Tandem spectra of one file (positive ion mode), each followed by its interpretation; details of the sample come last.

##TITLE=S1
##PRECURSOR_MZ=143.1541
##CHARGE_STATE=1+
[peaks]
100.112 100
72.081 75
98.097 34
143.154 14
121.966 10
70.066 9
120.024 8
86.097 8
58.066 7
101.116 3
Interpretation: Ion formula C8H19N2+; adduct and structure open. Estimated probability 0.99. Elutes at 63 s. CE 30.
Peak assignments: 58.066 = C3H8N+ (loss of C5H11N) | 70.066 = C4H8N+ (loss of C4H11N) | 72.081 = C4H10N+ (loss of C4H9N) | 86.097 = C5H12N+ (loss of C3H7N) | 98.097 = C6H12N+ (loss of C2H7N) | 100.112 = C6H14N+ (loss of C2H5N) | 143.154 = C8H19N2+ precursor

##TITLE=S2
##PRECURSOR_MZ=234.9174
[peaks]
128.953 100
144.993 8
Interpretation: Unassigned. Elutes at 71 s. CE 30.

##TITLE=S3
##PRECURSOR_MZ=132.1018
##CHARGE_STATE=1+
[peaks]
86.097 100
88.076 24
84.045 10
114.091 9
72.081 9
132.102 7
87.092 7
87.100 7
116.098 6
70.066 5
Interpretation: Likely formula C6H13NO2 ([M+H]+, ion C6H14NO2+). Class: Carboxylic acids and derivatives. Estimated probability 0.95. Elutes at 72 s. CE 30.
Structure candidates for C6H13NO2 [M+H]+, most likely first: Leucine, CC(C)CC(N)C(=O)O 0.41 | Isoleucine, CCC(C)C(N)C(=O)O 0.05 | none of these 0.54
Peak assignments: 70.066 = C4H8N+ (loss of C2H6O2) | 72.081 = C4H10N+ (loss of C2H4O2) | 84.045 = C4H6NO+ (loss of C2H8O) | 86.097 = C5H12N+ (loss of CH2O2) | 88.076 = C4H10NO+ (loss of C2H4O) | 114.091 = C6H12NO+ (loss of H2O) | 132.102 = C6H14NO2+ precursor

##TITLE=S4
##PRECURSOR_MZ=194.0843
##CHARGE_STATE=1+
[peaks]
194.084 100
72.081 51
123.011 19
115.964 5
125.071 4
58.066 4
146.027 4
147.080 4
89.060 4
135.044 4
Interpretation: Ion formula C7H16NO3S+; adduct and structure open. Class: Organic sulfonic acids and derivatives. Estimated probability 0.95. Elutes at 72 s. CE 30.
Structure candidates, most likely first: C=C[N+](C)(C)CCCS(=O)(=O)O as [M]+ (in silico) 0.15 | 3-[2-hydroxypropyl(methyl)amino]propane-1-sulfonic acid, CC(O)CN(C)CCCS(=O)(=O)O as [M+H-H2O]+ 0.08 | C[N+](C)(CCO)CCCS(=O)(=O)[O-] as [M+H-H2O]+ 0.06 | none of these 0.71
Peak assignments: 58.066 = C3H8N+ | 72.081 = C4H10N+ | 89.060 = C4H9O2+ | 123.011 = C3H7O3S+ (loss of C4H9N) | 146.027 = C5H8NO2S+ (loss of C2H8O) | 194.084 = C7H16NO3S+ precursor

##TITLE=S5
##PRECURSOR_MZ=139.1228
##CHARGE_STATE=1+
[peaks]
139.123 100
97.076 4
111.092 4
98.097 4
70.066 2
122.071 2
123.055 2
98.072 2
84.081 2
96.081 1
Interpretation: Ion formula C8H15N2+; adduct and structure open. Estimated probability 0.91. Elutes at 74 s. CE 30.
Peak assignments: 70.066 = C4H8N+ (loss of C4H7N) | 84.081 = C5H10N+ (loss of C3H5N) | 96.081 = C6H10N+ (loss of C2H5N) | 97.076 = C5H9N2+ (loss of C3H6) | 98.097 = C6H12N+ (loss of C2H3N) | 111.092 = C6H11N2+ (loss of C2H4) | 139.123 = C8H15N2+ precursor

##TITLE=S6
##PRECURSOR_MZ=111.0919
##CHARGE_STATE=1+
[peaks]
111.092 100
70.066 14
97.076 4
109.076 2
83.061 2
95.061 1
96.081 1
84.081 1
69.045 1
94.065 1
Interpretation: Ion formula C6H11N2+; adduct and structure open. Estimated probability 1.00. Elutes at 74 s. CE 30.
Peak assignments: 69.045 = C3H5N2+ (loss of C3H6) | 70.066 = C4H8N+ (loss of C2H3N) | 83.061 = C4H7N2+ (loss of C2H4) | 84.081 = C5H10N+ (loss of HCN) | 94.065 = C6H8N+ (loss of NH3) | 95.061 = C5H7N2+ (loss of CH4) | 97.076 = C5H9N2+ (loss of CH2) | 111.092 = C6H11N2+ precursor

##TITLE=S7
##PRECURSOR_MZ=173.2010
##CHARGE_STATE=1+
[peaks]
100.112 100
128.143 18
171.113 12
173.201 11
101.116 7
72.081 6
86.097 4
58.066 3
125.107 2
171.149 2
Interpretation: Likely formula C10H24N2 ([M+H]+, ion C10H25N2+). Class: Organonitrogen compounds. Estimated probability 0.96. Elutes at 75 s. CE 30.
Structure candidates for C10H24N2 [M+H]+, most likely first: 1-N,1-N,3-N-triethylbutane-1,3-diamine, CCNC(C)CCN(CC)CC 0.13 | none of these 0.87
Peak assignments: 72.081 = C4H10N+ | 100.112 = C6H14N+ (loss of C4H11N) | 128.143 = C8H18N+ (loss of C2H7N) | 173.201 = C10H25N2+ precursor

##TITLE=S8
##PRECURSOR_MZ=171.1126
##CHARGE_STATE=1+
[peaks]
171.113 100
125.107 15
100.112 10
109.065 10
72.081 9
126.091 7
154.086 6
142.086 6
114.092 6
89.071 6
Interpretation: Ion formula C8H15N2O2+; adduct and structure open. Estimated probability 1.00. Elutes at 78 s. CE 30.
Peak assignments: 72.081 = C4H10N+ (loss of C4H5NO2) | 89.071 = C3H9N2O+ (loss of C5H6O) | 100.112 = C6H14N+ (loss of C2HNO2) | 109.065 = C7H9O+ (loss of CH6N2O) | 114.092 = C6H12NO+ (loss of C2H3NO) | 125.107 = C7H13N2+ (loss of CH2O2) | 126.091 = C7H12NO+ (loss of CH3NO) | 142.086 = C7H12NO2+ (loss of CH3N) | 154.086 = C8H12NO2+ (loss of NH3) | 171.113 = C8H15N2O2+ precursor

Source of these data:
Source: Mus musculus gut microbiota
Mass spectrometer: Thermo Q Exactive Orbitrap
Study design: Fecal microbiota from mice were cultured anaerobically with 13C-labelled inulin or 13C-cellulose to trace fiber-derived metabolites. The design pairs each mouse sample across the two fibers, and the culture medium was analysed by stable isotope-resolved metabolomics.
Sample: time: 24 h; dose: 4 g/L; method: HILIC positive mode; treatment: 13C-inulin; material: culture medium of fecal microbiota
Study: Analysis of metabolites in gut microbioal culture media and microbial cells
Accession: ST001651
